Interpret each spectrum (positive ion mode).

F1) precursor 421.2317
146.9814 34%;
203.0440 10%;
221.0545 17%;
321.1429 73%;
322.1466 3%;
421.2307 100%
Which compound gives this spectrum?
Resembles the [M+Na]+ spectrum of a known compound (CCCCOCCOP(=O)(OCCOCCCC)OCCOCCC(C)O, m/z 437.2275); the precursor differs by -O. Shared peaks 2, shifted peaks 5. So [M+Na]+ of C18H39O7P. Most simply one oxygen fewer (a deoxy form), position undetermined. The formula is firmer than the structure. RT 576 s.
Annotated peaks: 421.2307 C18H39NaO7P+ precursor | 321.1429 C12H27NaO6P+ loss of C6H12O | 221.0545 C6H15NaO5P+ | 203.0440 C6H13NaO4P+ | 146.9814 C2H5NaO4P+

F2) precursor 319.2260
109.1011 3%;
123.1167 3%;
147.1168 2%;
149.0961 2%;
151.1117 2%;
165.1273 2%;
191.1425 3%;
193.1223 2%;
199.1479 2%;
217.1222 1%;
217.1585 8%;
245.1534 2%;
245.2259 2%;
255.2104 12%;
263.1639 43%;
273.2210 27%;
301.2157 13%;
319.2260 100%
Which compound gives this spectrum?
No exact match. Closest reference: 7-hydroxy-1,4a-dimethyl-9-oxo-7-propan-2-yl-2,3,4,4b,5,6,10,10a-octahydrophenanthrene-1-carboxylic acid, CC(C)C1(O)C=C2C(=O)CC3C(C)(C(=O)O)CCCC3(C)C2CC1 ([M+H-H2O]+ 317.2111), shifted by +2.0157 (+H2). (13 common, 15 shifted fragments) Ion formula C20H31O3+. The scaffold is a hypothesis. RT 577 s.
Annotated peaks: 319.2260 C20H31O3+ precursor | 301.2157 C20H29O2+ loss of H2O | 273.2210 C19H29O+ loss of CH2O2 | 263.1639 C16H23O3+ loss of C4H8 | 255.2104 C19H27+ loss of CH2O2 + H2O | 245.2259 C18H29+ loss of C2H2O3 | 245.1534 C16H21O2+ loss of C4H10O | 217.1585 C15H21O+ loss of C5H10O2 | 199.1479 C15H19+ loss of C5H12O3 | 191.1425 C13H19O+ loss of C7H12O2 | 165.1273 C11H17O+ loss of C9H14O2 | 151.1117 C10H15O+ loss of C10H16O2 | 149.0961 C10H13O+ loss of C10H18O2 | 147.1168 C11H15+ loss of C9H16O3 | 123.1167 C9H15+ loss of C11H16O3 | 109.1011 C8H13+

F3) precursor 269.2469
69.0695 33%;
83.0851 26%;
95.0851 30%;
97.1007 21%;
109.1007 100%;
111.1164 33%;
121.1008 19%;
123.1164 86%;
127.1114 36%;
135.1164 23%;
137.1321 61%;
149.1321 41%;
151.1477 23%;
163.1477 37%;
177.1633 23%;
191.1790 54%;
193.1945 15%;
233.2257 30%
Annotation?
Ion C17H33O2+, likely [M+H]+ of C17H32O2; structure open. (p = 0.85). RT 579 s.
Chance of each structure for C17H32O2 [M+H]+: CC(O)CC1C(C)(O)CCC2C(C)(C)CCCC21C: 0.16 | not listed: 0.84
Annotated peaks: 233.2257 C17H29+ loss of 2 H2O | 193.1945 C14H25+ loss of C3H8O2 | 191.1790 C14H23+ loss of C3H10O2 | 151.1477 C11H19+ loss of C6H14O2 | 137.1321 C10H17+ loss of C7H16O2 | 135.1164 C10H15+ loss of C7H18O2 | 127.1114 C8H15O+ loss of C9H18O | 123.1164 C9H15+ loss of C8H18O2 | 121.1008 C9H13+ loss of C8H20O2 | 111.1164 C8H15+ loss of C9H18O2 | 109.1007 C8H13+ loss of C9H20O2 | 97.1007 C7H13+ loss of C10H20O2 | 95.0851 C7H11+ loss of C10H22O2 | 83.0851 C6H11+ loss of C11H22O2 | 69.0695 C5H9+

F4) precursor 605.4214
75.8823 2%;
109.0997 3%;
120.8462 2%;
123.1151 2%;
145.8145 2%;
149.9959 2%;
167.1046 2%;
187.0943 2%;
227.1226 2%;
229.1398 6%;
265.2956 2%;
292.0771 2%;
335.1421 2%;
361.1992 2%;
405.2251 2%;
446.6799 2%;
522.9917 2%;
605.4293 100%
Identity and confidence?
Unknown. RT 581 s.

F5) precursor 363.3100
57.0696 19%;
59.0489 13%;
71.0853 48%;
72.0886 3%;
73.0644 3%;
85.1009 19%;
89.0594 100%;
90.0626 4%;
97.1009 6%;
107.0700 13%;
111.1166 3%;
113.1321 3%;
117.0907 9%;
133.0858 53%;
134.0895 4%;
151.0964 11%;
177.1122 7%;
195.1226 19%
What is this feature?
[M+H]+ of C20H42O5. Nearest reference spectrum 3,6,9,12-Tetraoxatetracosan-1-ol, CCCCCCCCCCCCOCCOCCOCCOCCO; the fit is partial, so an isomer is as likely. Chain, branch and double-bond positions are not determined. RT 607 s.
Annotated peaks: 195.1226 C8H19O5+ loss of C12H24 | 151.0964 C6H15O4+ | 117.0907 C6H13O2+ | 113.1321 C8H17+ | 111.1166 C8H15+ | 107.0700 C4H11O3+ | 97.1009 C7H13+ | 85.1009 C6H13+ | 73.0644 C4H9O+ | 71.0853 C5H11+ | 57.0696 C4H9+

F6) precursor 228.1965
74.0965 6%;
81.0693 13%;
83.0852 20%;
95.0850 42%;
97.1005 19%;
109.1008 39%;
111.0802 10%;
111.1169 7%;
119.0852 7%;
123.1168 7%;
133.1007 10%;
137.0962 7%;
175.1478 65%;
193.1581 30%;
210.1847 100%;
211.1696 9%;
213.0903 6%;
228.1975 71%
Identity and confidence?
Composition C13H26NO2+; not identified further. Likely class: Fatty Acyls. (p = 1.00). RT 649 s.
Annotated peaks: 228.1975 C13H26NO2+ precursor | 211.1696 C13H23O2+ loss of NH3 | 210.1847 C13H24NO+ loss of H2O | 193.1581 C13H21O+ loss of H2O + NH3 | 175.1478 C13H19+ loss of 2 H2O + NH3 | 133.1007 C10H13+ loss of C3H13NO2 | 123.1168 C9H15+ loss of C4H11NO2 | 119.0852 C9H11+ loss of C4H15NO2 | 111.1169 C8H15+ loss of C5H11NO2 | 111.0802 C7H11O+ loss of C6H15NO | 109.1008 C8H13+ loss of C5H13NO2 | 97.1005 C7H13+ loss of C6H13NO2 | 95.0850 C7H11+ loss of C6H15NO2 | 83.0852 C6H11+ loss of C7H15NO2 | 81.0693 C6H9+ loss of C7H17NO2 | 74.0965 C4H12N+ loss of C9H14O2

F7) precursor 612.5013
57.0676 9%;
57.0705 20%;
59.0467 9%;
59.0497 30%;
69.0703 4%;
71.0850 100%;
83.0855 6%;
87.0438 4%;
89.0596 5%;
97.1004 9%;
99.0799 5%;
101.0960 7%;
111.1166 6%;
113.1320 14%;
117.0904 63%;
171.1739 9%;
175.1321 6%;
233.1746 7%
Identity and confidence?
Ion C32H70NO9+, likely [M+NH4]+ of C32H66O9; structure open. Likely class: Organooxygen compounds. (p = 0.96). RT 657 s.
Chance of each structure for C32H66O9 [M+NH4]+: CCCCCCCCOCC(C)OCC(C)OCC(C)OCC(C)OCC(C)OCC(C)OCC(C)OCC(C)O (in silico): 0.11 | CCCCC(CC)COCC(C)OCC(C)OCC(C)OCC(C)OCC(C)OCC(C)OCC(C)OCC(C)O (in silico): 0.05 | not listed: 0.84
Annotated peaks: 233.1746 C12H25O4+ | 175.1321 C9H19O3+ | 171.1739 C11H23O+ | 117.0904 C6H13O2+ | 113.1320 C8H17+ | 111.1166 C8H15+ | 101.0960 C6H13O+ | 99.0799 C6H11O+ | 97.1004 C7H13+ | 83.0855 C6H11+ | 71.0850 C5H11+ | 69.0703 C5H9+ | 59.0497 C3H7O+ | 57.0705 C4H9+

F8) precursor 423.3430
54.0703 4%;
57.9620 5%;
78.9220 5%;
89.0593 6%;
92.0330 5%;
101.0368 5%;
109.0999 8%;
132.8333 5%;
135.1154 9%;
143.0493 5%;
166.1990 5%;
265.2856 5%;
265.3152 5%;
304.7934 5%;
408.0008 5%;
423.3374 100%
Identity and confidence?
Not annotated. RT 675 s.

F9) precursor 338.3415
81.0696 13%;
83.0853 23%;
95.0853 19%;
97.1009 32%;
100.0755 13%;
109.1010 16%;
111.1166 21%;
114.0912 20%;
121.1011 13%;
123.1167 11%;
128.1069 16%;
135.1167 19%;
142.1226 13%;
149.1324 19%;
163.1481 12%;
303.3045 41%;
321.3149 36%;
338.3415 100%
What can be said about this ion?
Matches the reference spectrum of FA 22:1 amide: C22H43NO, ion [M+H]+. Class: fatty acid amide. RT 690 s.
Annotated peaks: 338.3415 C22H44NO+ precursor | 321.3149 C22H41O+ loss of NH3 | 303.3045 C22H39+ loss of H2O + NH3 | 163.1481 C12H19+ loss of C10H25NO | 149.1324 C11H17+ loss of C11H27NO | 142.1226 C8H16NO+ loss of C14H28 | 135.1167 C10H15+ | 128.1069 C7H14NO+ | 123.1167 C9H15+ | 121.1011 C9H13+ | 114.0912 C6H12NO+ | 111.1166 C8H15+ | 109.1010 C8H13+ | 100.0755 C5H10NO+ | 97.1009 C7H13+ | 95.0853 C7H11+ | 83.0853 C6H11+ | 81.0696 C6H9+

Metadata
Source given for the study: environmental samples
MS platform: LTQ Orbitrap Elite
Study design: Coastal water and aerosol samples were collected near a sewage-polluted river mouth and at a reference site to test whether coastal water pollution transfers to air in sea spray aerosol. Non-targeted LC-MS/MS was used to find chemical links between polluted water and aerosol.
Material: sea spray aerosol on filter
Dataset: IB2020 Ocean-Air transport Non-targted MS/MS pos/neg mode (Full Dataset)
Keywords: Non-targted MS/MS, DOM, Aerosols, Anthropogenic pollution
